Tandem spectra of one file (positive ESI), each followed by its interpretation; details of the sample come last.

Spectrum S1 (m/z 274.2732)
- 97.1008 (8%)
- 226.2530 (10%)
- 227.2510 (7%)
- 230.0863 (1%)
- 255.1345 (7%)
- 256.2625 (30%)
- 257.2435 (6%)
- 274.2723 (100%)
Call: The ion is C16H36NO2+. (p = 0.98). Retention 5.1 min.
Peaks:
- 97.1008 = C7H13+
- 226.2530 = C15H32N+ (CH4O2 lost)
- 256.2625 = C16H34NO+ (H2O lost)
- 274.2723 = C16H36NO2+ precursor

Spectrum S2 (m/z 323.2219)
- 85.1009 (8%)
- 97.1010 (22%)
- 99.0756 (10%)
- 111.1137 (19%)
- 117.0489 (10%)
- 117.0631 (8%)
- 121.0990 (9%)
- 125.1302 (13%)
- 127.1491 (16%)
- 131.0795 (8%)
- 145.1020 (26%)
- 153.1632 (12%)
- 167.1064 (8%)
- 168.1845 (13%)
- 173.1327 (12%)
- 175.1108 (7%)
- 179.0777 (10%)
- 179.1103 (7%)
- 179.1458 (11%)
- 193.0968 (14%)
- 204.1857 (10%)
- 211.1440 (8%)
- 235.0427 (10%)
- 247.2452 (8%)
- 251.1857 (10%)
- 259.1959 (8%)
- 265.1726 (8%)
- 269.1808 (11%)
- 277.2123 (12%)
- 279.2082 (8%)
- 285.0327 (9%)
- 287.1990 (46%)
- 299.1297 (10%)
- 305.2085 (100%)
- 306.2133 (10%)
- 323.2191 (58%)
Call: The ion is C19H31O4+. (p = 0.97). Retention 5.5 min.
Peaks:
- 85.1009 = C6H13+
- 97.1010 = C7H13+
- 127.1491 = C9H19+
- 145.1020 = C11H13+
- 153.1632 = C11H21+
- 167.1064 = C10H15O2+
- 173.1327 = C13H17+
- 175.1108 = C12H15O+
- 287.1990 = C19H27O2+ (2 H2O lost)
- 305.2085 = C19H29O3+ (H2O lost)
- 323.2191 = C19H31O4+ precursor

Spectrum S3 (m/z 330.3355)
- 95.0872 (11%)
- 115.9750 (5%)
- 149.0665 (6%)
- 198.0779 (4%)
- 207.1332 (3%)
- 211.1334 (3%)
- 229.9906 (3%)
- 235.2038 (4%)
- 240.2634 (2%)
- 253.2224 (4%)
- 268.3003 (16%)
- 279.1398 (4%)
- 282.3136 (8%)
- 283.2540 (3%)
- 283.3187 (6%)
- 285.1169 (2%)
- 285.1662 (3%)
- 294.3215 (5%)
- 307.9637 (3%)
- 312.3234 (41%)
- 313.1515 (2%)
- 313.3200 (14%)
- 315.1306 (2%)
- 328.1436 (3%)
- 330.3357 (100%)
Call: The ion is C20H44NO2+. (p = 0.94). Retention 6.3 min.
Peaks:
- 268.3003 = C18H38N+ (C2H6O2 lost)
- 282.3136 = C19H40N+ (CH4O2 lost)
- 312.3234 = C20H42NO+ (H2O lost)
- 330.3357 = C20H44NO2+ precursor

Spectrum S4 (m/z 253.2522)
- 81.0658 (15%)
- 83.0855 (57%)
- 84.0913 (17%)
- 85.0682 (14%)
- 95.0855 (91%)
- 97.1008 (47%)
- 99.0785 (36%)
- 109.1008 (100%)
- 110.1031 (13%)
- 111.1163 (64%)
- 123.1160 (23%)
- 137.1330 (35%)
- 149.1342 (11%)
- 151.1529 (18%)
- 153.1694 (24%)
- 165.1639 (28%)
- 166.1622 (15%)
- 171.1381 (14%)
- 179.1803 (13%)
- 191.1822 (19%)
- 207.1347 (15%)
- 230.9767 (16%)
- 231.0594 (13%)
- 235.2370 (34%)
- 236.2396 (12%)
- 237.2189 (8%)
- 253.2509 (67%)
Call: The ion is C17H33O+. (p = 1.00). Retention 7.9 min.
Candidates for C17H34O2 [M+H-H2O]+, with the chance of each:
- 5-hydroxyheptadecan-2-one, CCCCCCCCCCCCC(O)CCC(C)=O: 18%
- 2-hydroxyheptadecan-4-one, CCCCCCCCCCCCCC(=O)CC(C)O: 5%
- none of these: 77%
Peaks:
- 83.0855 = C6H11+
- 95.0855 = C7H11+
- 97.1008 = C7H13+
- 109.1008 = C8H13+
- 111.1163 = C8H15+
- 123.1160 = C9H15+
- 137.1330 = C10H17+
- 165.1639 = C12H21+ (C5H12O lost)
- 179.1803 = C13H23+ (C4H10O lost)
- 253.2509 = C17H33O+ precursor

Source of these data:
Species: Homo sapiens
MS platform: maXis
Study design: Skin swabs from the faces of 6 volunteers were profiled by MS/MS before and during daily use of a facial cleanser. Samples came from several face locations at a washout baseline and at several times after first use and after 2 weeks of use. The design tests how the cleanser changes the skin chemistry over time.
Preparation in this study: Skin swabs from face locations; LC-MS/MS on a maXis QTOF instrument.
This injection: time: day 14, 88 hours after use; material: facial skin swab; treatment: Colgate facial cleanser
Study: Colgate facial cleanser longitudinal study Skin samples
